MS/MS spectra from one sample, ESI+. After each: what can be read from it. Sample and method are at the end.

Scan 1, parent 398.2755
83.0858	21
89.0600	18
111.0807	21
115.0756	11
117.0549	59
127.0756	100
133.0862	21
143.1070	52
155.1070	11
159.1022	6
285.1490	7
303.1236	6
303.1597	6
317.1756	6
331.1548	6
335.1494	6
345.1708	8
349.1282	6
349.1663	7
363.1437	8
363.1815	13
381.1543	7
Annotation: Ion C18H40NO8+, likely [M+NH4]+ of C18H36O8; structure open. tR 415 s.
Peak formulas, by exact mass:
159.1022 = C8H15O3+
155.1070 = C9H15O2+
143.1070 = C8H15O2+
133.0862 = C6H13O3+
127.0756 = C7H11O2+
117.0549 = C5H9O3+
115.0756 = C6H11O2+
111.0807 = C7H11O+
89.0600 = C4H9O2+
83.0858 = C6H11+

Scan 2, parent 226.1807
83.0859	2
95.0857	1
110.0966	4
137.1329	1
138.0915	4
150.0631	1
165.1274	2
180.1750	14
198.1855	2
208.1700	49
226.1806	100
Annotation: Ion C13H24NO2+, likely [M+H]+ of C13H23NO2; structure open. tR 447 s.
Peak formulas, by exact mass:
226.1806 = C13H24NO2+ precursor
208.1700 = C13H22NO+ (loss of H2O)
198.1855 = C12H24NO+ (loss of CO)
180.1750 = C12H22N+ (loss of CH2O2)
138.0915 = C8H12NO+ (loss of C5H12O)
110.0966 = C7H12N+

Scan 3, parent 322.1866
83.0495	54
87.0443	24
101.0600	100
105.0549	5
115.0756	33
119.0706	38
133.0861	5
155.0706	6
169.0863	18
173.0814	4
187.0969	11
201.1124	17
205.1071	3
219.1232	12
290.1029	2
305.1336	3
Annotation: Ion C14H28NO7+, likely [M+NH4]+ of C14H24O7; structure open. Likely class: Carboxylic acids and derivatives. tR 425 s.
Possible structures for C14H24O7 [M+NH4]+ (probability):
COC(=O)CC(C)OC(=O)CC(C)OC(=O)CC(C)OC 0.14
CCC(CC(=O)OC(C)CC(=O)OC)OC(=O)CC(C)O (in silico) 0.03
something else 0.83
Peak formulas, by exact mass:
219.1232 = C10H19O5+
201.1124 = C10H17O4+
187.0969 = C9H15O4+
173.0814 = C8H13O4+
169.0863 = C9H13O3+
155.0706 = C8H11O3+
133.0861 = C6H13O3+
119.0706 = C5H11O3+
115.0756 = C6H11O2+
105.0549 = C4H9O3+
101.0600 = C5H9O2+
87.0443 = C4H7O2+
83.0495 = C5H7O+

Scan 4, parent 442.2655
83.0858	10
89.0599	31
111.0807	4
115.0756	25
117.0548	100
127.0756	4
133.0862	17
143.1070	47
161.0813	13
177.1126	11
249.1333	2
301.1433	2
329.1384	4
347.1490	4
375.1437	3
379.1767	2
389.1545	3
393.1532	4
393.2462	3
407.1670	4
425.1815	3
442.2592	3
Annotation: Ion C19H40NO10+, likely [M+NH4]+ of C19H36O10; structure open. tR 411 s.
Peak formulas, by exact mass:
177.1126 = C8H17O4+
161.0813 = C7H13O4+
143.1070 = C8H15O2+
133.0862 = C6H13O3+
117.0548 = C5H9O3+
115.0756 = C6H11O2+
89.0599 = C4H9O2+
83.0858 = C6H11+

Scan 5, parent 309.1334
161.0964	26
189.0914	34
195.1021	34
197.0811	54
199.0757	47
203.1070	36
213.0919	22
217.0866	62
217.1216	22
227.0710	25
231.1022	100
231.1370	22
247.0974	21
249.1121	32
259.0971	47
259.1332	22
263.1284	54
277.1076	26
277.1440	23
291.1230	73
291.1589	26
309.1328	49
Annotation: Ion C16H21O6+, likely [M+H]+ of C16H20O6; structure open. Likely class: Prenol lipids. tR 441 s.
Possible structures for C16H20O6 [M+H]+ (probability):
COC1=C(OC)C(=O)C(CCC2(C)CCC(=O)O2)=C(C)C1=O 0.30
COC1=C(OC)C(=O)C(CC=C(C)CCC(=O)O)=C(C)C1=O 0.17
COCC12C(=O)C(OC)=CC(=O)C1CC=C(C)C2CC(=O)O 0.09
C=CCC1=C(C(C)(C)CC(=O)O)C(=O)C(OC)=C(OC)C1=O 0.04
something else 0.40
Peak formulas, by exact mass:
309.1328 = C16H21O6+ precursor
291.1230 = C16H19O5+ (loss of H2O)
277.1076 = C15H17O5+ (loss of CH4O)
263.1284 = C15H19O4+ (loss of CH2O2)
259.0971 = C15H15O4+ (loss of CH6O2)
249.1121 = C14H17O4+ (loss of C2H4O2)
247.0974 = C14H15O4+ (loss of C2H6O2)
231.1022 = C14H15O3+ (loss of C2H6O3)
227.0710 = C14H11O3+ (loss of C2H10O3)
217.0866 = C13H13O3+ (loss of C3H8O3)
213.0919 = C14H13O2+ (loss of C2H8O4)
203.1070 = C13H15O2+
199.0757 = C13H11O2+
197.0811 = C10H13O4+
195.1021 = C11H15O3+
189.0914 = C12H13O2+
161.0964 = C11H13O+

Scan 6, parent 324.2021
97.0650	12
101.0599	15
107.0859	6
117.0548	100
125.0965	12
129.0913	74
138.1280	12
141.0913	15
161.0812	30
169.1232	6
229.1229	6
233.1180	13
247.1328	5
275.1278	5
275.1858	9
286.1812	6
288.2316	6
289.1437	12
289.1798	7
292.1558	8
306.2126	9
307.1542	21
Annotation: Ion C14H30NO7+, likely [M+NH4]+ of C14H26O7; structure open. tR 430 s.
Peak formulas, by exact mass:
169.1232 = C10H17O2+
161.0812 = C7H13O4+
141.0913 = C8H13O2+
129.0913 = C7H13O2+
125.0965 = C8H13O+
117.0548 = C5H9O3+
107.0859 = C8H11+
101.0599 = C5H9O2+
97.0650 = C6H9O+

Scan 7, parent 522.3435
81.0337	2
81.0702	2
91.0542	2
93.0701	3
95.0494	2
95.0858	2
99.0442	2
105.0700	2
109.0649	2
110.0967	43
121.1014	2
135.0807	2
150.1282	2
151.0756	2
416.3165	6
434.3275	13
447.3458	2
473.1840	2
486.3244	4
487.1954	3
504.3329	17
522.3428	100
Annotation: The ion is C29H48NO7+. tR 418 s.
Peak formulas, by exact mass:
522.3428 = C29H48NO7+ precursor
504.3329 = C29H46NO6+ (loss of H2O)
486.3244 = C29H44NO5+ (loss of 2 H2O)
447.3458 = C28H47O4+ (loss of CHNO3)
434.3275 = C26H44NO4+ (loss of C3H4O3)
416.3165 = C26H42NO3+
151.0756 = C9H11O2+
150.1282 = C10H16N+
135.0807 = C9H11O+
110.0967 = C7H12N+
109.0649 = C7H9O+
105.0700 = C8H9+
99.0442 = C5H7O2+
95.0858 = C7H11+
95.0494 = C6H7O+
93.0701 = C7H9+
91.0542 = C7H7+
81.0702 = C6H9+
81.0337 = C5H5O+

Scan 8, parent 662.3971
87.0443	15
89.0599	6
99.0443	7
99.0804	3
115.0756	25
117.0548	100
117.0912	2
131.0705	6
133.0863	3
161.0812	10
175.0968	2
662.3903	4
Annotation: Ion C29H60NO15+, likely [M+NH4]+ of C29H56O15; structure open. tR 436 s.
Possible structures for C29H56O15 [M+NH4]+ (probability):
C=COCCOCCOCCOCCOCCOCCOCCOCCOCCOCCOCCOCCOCC(=O)OC 0.37
C=COCCOCCOCCOCCOCCOCCOCCOCCOCCOCCOCCOCCOCCC(=O)O 0.12
something else 0.51
Peak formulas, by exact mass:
662.3903 = C29H60NO15+ precursor
161.0812 = C7H13O4+
131.0705 = C6H11O3+
117.0548 = C5H9O3+
115.0756 = C6H11O2+
99.0443 = C5H7O2+
89.0599 = C4H9O2+
87.0443 = C4H7O2+

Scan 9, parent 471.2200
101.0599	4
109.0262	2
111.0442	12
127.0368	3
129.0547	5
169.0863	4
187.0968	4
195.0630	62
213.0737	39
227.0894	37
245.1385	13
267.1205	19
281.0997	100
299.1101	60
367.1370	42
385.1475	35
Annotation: Ion C21H36NaO10+, likely [M+Na]+ of C21H36O10; structure open. tR 432 s.
Peak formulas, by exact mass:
385.1475 = C16H26NaO9+ (loss of C5H10O)
367.1370 = C16H24NaO8+
299.1101 = C12H20NaO7+
281.0997 = C12H18NaO6+
267.1205 = C12H20NaO5+
245.1385 = C12H21O5+
227.0894 = C9H16NaO5+
213.0737 = C8H14NaO5+
195.0630 = C8H12NaO4+
187.0968 = C9H15O4+
129.0547 = C6H9O3+
111.0442 = C6H7O2+

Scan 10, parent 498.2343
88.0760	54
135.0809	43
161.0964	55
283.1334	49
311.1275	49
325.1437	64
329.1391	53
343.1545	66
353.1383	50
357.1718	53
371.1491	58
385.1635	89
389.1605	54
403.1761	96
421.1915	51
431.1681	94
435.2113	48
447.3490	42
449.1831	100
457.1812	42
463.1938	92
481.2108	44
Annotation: The ion is C24H36NO10+. tR 444 s.
Peak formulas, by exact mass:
449.1831 = C23H29O9+ (loss of CH7NO)
435.2113 = C19H33NO10+•
403.1761 = C22H27O7+ (loss of C2H9NO3)
389.1605 = C21H25O7+
385.1635 = C22H25O6+
371.1491 = C21H23O6+
357.1718 = C21H25O5+
353.1383 = C21H21O5+
161.0964 = C11H13O+
135.0809 = C9H11O+

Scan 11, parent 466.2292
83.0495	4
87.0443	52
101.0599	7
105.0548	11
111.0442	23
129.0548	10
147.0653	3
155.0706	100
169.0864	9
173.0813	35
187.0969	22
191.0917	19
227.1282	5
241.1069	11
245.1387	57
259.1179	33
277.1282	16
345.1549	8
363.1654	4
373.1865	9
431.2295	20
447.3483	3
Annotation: Ion C20H36NO11+, likely [M+NH4]+ of C20H32O11; structure open. tR 435 s.
Possible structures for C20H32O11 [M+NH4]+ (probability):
CC(O)CC(=O)OC(C)CC(=O)OC(C)CC(=O)OC(C)CC(=O)OC(C)CC(=O)O 0.34
something else 0.66
Peak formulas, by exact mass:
373.1865 = C18H29O8+ (loss of C2H7NO3)
363.1654 = C16H27O9+
345.1549 = C16H25O8+
277.1282 = C12H21O7+
259.1179 = C12H19O6+
245.1387 = C12H21O5+
241.1069 = C12H17O5+
227.1282 = C12H19O4+
191.0917 = C8H15O5+
187.0969 = C9H15O4+
173.0813 = C8H13O4+
169.0864 = C9H13O3+
155.0706 = C8H11O3+
129.0548 = C6H9O3+
111.0442 = C6H7O2+
105.0548 = C4H9O3+
101.0599 = C5H9O2+
87.0443 = C4H7O2+

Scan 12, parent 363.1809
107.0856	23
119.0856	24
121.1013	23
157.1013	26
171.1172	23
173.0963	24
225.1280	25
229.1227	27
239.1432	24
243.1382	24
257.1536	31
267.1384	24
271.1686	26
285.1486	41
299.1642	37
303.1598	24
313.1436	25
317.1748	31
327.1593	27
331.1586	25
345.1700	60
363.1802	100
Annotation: The ion is C20H27O6+. tR 437 s.
Peak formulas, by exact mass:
363.1802 = C20H27O6+ precursor
345.1700 = C20H25O5+ (loss of H2O)
327.1593 = C20H23O4+ (loss of 2 H2O)
317.1748 = C19H25O4+ (loss of CH2O2)
313.1436 = C19H21O4+ (loss of CH6O2)
303.1598 = C18H23O4+ (loss of C2H4O2)
299.1642 = C19H23O3+ (loss of CH2O2 + H2O)
285.1486 = C18H21O3+ (loss of C2H6O3)
271.1686 = C18H23O2+ (loss of C2H4O4)
267.1384 = C18H19O2+ (loss of C2H8O4)
257.1536 = C17H21O2+
243.1382 = C16H19O2+
239.1432 = C17H19O+
229.1227 = C15H17O2+
225.1280 = C16H17O+
173.0963 = C12H13O+
171.1172 = C13H15+
157.1013 = C12H13+
121.1013 = C9H13+
119.0856 = C9H11+
107.0856 = C8H11+

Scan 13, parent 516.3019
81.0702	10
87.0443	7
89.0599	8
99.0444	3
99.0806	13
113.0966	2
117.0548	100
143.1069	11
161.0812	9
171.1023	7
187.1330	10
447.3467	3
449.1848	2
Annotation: Ion C22H46NO12+, likely [M+NH4]+ of C22H42O12; structure open. tR 413 s.
Peak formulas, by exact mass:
187.1330 = C10H19O3+
171.1023 = C9H15O3+
161.0812 = C7H13O4+
143.1069 = C8H15O2+
117.0548 = C5H9O3+
99.0806 = C6H11O+
89.0599 = C4H9O2+
87.0443 = C4H7O2+
81.0702 = C6H9+

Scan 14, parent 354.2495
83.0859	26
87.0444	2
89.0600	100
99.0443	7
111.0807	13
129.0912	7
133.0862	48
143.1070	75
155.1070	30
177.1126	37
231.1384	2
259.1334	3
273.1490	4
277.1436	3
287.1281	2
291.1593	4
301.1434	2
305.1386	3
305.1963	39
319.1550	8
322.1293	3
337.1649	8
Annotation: Ion C16H36NO7+, likely [M+NH4]+ of C16H32O7; structure open. tR 421 s.
Peak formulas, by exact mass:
305.1963 = C15H29O6+ (loss of CH7NO)
177.1126 = C8H17O4+
155.1070 = C9H15O2+
143.1070 = C8H15O2+
133.0862 = C6H13O3+
129.0912 = C7H13O2+
111.0807 = C7H11O+
99.0443 = C5H7O2+
89.0600 = C4H9O2+
83.0859 = C6H11+

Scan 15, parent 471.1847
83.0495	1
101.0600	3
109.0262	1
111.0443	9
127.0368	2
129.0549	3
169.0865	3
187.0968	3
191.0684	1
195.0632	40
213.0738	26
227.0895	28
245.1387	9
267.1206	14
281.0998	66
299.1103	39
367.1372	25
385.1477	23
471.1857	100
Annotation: Ion C20H32NaO11+, likely [M+Na]+ of C20H32O11; structure open. tR 432 s.
Possible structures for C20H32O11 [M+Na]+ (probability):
CC(O)CC(=O)OC(C)CC(=O)OC(C)CC(=O)OC(C)CC(=O)OC(C)CC(=O)O 0.48
something else 0.52
Peak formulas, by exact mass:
471.1857 = C20H32NaO11+ precursor
385.1477 = C16H26NaO9+ (loss of C4H6O2)
367.1372 = C16H24NaO8+
299.1103 = C12H20NaO7+
281.0998 = C12H18NaO6+
267.1206 = C12H20NaO5+
245.1387 = C12H21O5+
227.0895 = C9H16NaO5+
213.0738 = C8H14NaO5+
195.0632 = C8H12NaO4+
187.0968 = C9H15O4+
169.0865 = C9H13O3+
129.0549 = C6H9O3+
111.0443 = C6H7O2+
101.0600 = C5H9O2+

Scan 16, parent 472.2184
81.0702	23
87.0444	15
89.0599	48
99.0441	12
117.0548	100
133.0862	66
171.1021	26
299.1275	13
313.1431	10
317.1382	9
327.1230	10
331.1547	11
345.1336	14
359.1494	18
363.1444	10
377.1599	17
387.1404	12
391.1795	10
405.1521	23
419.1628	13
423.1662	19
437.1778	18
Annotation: Ion C22H34NO10+, likely [M+NH4]+ of C22H30O10; structure open. tR 412 s.
Peak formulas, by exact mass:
423.1662 = C21H27O9+ (loss of CH7NO)
377.1599 = C20H25O7+ (loss of C2H9NO3)
363.1444 = C19H23O7+
359.1494 = C20H23O6+
345.1336 = C19H21O6+
331.1547 = C19H23O5+
327.1230 = C19H19O5+
313.1431 = C19H21O4+
171.1021 = C9H15O3+
133.0862 = C6H13O3+
117.0548 = C5H9O3+
99.0441 = C5H7O2+
89.0599 = C4H9O2+
87.0444 = C4H7O2+
81.0702 = C6H9+

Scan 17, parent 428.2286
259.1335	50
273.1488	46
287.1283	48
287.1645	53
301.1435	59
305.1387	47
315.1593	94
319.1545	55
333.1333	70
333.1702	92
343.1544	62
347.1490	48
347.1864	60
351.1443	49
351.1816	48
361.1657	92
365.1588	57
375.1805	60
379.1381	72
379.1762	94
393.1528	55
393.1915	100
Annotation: Ion C21H34NO8+, likely [M+NH4]+ of C21H30O8; structure open. tR 445 s.
Peak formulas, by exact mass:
393.1915 = C21H29O7+ (loss of H2O + NH3)
379.1762 = C20H27O7+ (loss of CH7NO)
375.1805 = C21H27O6+ (loss of 2 H2O + NH3)
365.1588 = C19H25O7+ (loss of C2H9NO)
361.1657 = C20H25O6+ (loss of CH9NO2)
351.1816 = C19H27O6+ (loss of C2H7NO2)
351.1443 = C18H23O7+ (loss of C3H11NO)
347.1864 = C20H27O5+ (loss of CH7NO3)
347.1490 = C19H23O6+ (loss of C2H11NO2)
343.1544 = C20H23O5+ (loss of CH11NO3)
333.1702 = C19H25O5+ (loss of C2H9NO3)
333.1333 = C18H21O6+ (loss of C3H13NO2)
319.1545 = C18H23O5+
315.1593 = C19H23O4+
301.1435 = C18H21O4+
287.1645 = C18H23O3+

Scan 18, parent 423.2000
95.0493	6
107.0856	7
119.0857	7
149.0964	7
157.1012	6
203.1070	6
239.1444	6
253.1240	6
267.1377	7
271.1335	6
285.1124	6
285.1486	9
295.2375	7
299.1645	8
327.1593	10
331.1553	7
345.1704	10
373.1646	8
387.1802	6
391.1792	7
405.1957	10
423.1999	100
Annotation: Ion C22H31O8+, likely [M+H]+ of C22H30O8; structure open. tR 442 s.
Peak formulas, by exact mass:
423.1999 = C22H31O8+ precursor
387.1802 = C22H27O6+ (loss of 2 H2O)
373.1646 = C21H25O6+ (loss of CH6O2)
345.1704 = C20H25O5+ (loss of C2H6O3)
331.1553 = C19H23O5+ (loss of C3H8O3)
327.1593 = C20H23O4+ (loss of C2H8O4)
299.1645 = C19H23O3+
285.1486 = C18H21O3+
271.1335 = C17H19O3+
239.1444 = C17H19O+
203.1070 = C13H15O2+
157.1012 = C12H13+
149.0964 = C10H13O+
119.0857 = C9H11+
107.0856 = C8H11+
95.0493 = C6H7O+

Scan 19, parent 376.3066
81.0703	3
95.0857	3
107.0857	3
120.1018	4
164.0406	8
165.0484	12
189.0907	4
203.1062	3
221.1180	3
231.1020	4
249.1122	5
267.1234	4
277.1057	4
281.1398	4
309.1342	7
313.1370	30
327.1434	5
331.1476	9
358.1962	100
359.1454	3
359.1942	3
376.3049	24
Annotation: No annotation. tR 421 s.

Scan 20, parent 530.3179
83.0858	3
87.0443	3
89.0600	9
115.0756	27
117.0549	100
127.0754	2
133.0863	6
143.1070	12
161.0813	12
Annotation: Ion C23H48NO12+, likely [M+NH4]+ of C23H44O12; structure open. Likely class: Carboxylic acids and derivatives. tR 422 s.
Possible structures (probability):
C=COCCOCCOCCOCCOCCOCCOCCOCCOCCOCC(=O)OC as [M+NH4]+ 0.39
COC(=O)COCCOCCOCCOCCOCCOCCOCCOCCOCCOCCN as [M+H]+ 0.03
COC(=O)COCCOCCOCCOCCOCCOCCOCCOCC(=O)OC(C)(C)C as [M+NH4]+ 0.03
something else 0.55
Peak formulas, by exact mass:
161.0813 = C7H13O4+
143.1070 = C8H15O2+
133.0863 = C6H13O3+
117.0549 = C5H9O3+
115.0756 = C6H11O2+
89.0600 = C4H9O2+

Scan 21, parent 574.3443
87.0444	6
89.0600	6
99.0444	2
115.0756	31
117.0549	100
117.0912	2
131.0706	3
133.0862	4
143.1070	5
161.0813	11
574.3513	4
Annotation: Ion C25H52NO13+, likely [M+NH4]+ of C25H48O13; structure open. Likely class: Carboxylic acids and derivatives. tR 427 s.
Possible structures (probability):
C=COCCOCCOCCOCCOCCOCCOCCOCCOCCOCCOCC(=O)OC as [M+NH4]+ 0.42
CCCC(=O)OCCOCCOCCOCCOCCOCCOCCOCCOCCOCC(=O)OC as [M+NH4]+ 0.08
C=COCCOCCOCCOCCOCCOCCOCCOCCOCCOCCOCCC(=O)O as [M+NH4]+ 0.08
COC(=O)COCCOCCOCCOCCOCCOCCOCCOCCOCC(=O)OC(C)(C)C as [M+NH4]+ 0.04
COC(=O)COCCOCCOCCOCCOCCOCCOCCOCCOCCOCCOCCN as [M+H]+ 0.04
something else 0.34
Peak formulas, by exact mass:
161.0813 = C7H13O4+
143.1070 = C8H15O2+
133.0862 = C6H13O3+
117.0549 = C5H9O3+
115.0756 = C6H11O2+
89.0600 = C4H9O2+
87.0444 = C4H7O2+

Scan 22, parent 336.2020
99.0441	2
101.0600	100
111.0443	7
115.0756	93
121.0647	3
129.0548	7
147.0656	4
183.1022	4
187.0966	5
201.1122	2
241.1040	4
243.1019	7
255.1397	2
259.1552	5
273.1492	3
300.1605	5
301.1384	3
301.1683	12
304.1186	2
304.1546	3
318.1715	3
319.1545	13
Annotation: Ion C15H30NO7+, likely [M+NH4]+ of C15H26O7; structure open. tR 423 s.
Peak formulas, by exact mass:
259.1552 = C13H23O5+ (loss of C2H7NO2)
187.0966 = C9H15O4+
183.1022 = C10H15O3+
147.0656 = C6H11O4+
129.0548 = C6H9O3+
115.0756 = C6H11O2+
111.0443 = C6H7O2+
101.0600 = C5H9O2+

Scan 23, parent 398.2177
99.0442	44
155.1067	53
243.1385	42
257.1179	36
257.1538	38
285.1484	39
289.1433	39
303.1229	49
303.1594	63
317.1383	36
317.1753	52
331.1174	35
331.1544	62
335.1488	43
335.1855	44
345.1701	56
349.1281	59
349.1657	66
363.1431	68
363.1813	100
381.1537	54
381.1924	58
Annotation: Ion C20H32NO7+, likely [M+NH4]+ of C20H28O7; structure open. tR 439 s.
Peak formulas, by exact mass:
381.1924 = C20H29O7+ (loss of NH3)
363.1813 = C20H27O6+ (loss of H2O + NH3)
349.1657 = C19H25O6+ (loss of CH7NO)
345.1701 = C20H25O5+ (loss of 2 H2O + NH3)
335.1855 = C19H27O5+ (loss of CH5NO2)
335.1488 = C18H23O6+ (loss of C2H9NO)
331.1544 = C19H23O5+ (loss of CH9NO2)
317.1753 = C19H25O4+ (loss of CH7NO3)
317.1383 = C18H21O5+ (loss of C2H11NO2)
303.1594 = C18H23O4+ (loss of C2H9NO3)
303.1229 = C17H19O5+ (loss of C3H13NO2)
289.1433 = C17H21O4+
285.1484 = C18H21O3+
257.1538 = C17H21O2+
155.1067 = C9H15O2+
99.0442 = C5H7O2+

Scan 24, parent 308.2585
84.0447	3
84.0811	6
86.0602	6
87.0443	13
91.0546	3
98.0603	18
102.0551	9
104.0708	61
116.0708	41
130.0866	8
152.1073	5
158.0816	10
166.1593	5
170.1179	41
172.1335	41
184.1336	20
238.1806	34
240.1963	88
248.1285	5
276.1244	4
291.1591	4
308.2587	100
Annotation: The ion is C19H34NO2+. tR 420 s.
Peak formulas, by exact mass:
308.2587 = C19H34NO2+ precursor
240.1963 = C14H26NO2+ (loss of C5H8)
238.1806 = C14H24NO2+ (loss of C5H10)
184.1336 = C10H18NO2+
172.1335 = C9H18NO2+
170.1179 = C9H16NO2+
166.1593 = C11H20N+
152.1073 = C9H14NO+
130.0866 = C6H12NO2+
116.0708 = C5H10NO2+
104.0708 = C4H10NO2+
102.0551 = C4H8NO2+
98.0603 = C5H8NO+
87.0443 = C4H7O2+
86.0602 = C4H8NO+
84.0811 = C5H10N+

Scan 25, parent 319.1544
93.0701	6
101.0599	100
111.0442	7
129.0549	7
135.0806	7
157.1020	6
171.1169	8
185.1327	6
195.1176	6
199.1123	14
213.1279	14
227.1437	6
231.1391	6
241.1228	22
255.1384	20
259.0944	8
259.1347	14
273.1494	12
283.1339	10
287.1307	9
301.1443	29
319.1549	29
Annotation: The ion is C18H23O5+. tR 420 s.
Peak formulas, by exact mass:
319.1549 = C18H23O5+ precursor
301.1443 = C18H21O4+ (loss of H2O)
283.1339 = C18H19O3+ (loss of 2 H2O)
273.1494 = C17H21O3+ (loss of CH2O2)
255.1384 = C17H19O2+ (loss of CH2O2 + H2O)
241.1228 = C16H17O2+ (loss of C2H6O3)
231.1391 = C15H19O2+ (loss of C3H4O3)
227.1437 = C16H19O+ (loss of C2H4O4)
213.1279 = C15H17O+
199.1123 = C14H15O+
195.1176 = C15H15+
185.1327 = C14H17+
171.1169 = C13H15+
157.1020 = C12H13+
135.0806 = C9H11O+
129.0549 = C6H9O3+
111.0442 = C6H7O2+
101.0599 = C5H9O2+
93.0701 = C7H9+

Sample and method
Source given for the study: environmental samples
Mass spectrometer: Q Exactive
Study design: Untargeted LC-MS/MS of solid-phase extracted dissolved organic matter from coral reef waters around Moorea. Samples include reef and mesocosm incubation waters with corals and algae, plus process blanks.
Setting: coral reef, Moorea
Extract: solid-phase extraction (PPL)
Material: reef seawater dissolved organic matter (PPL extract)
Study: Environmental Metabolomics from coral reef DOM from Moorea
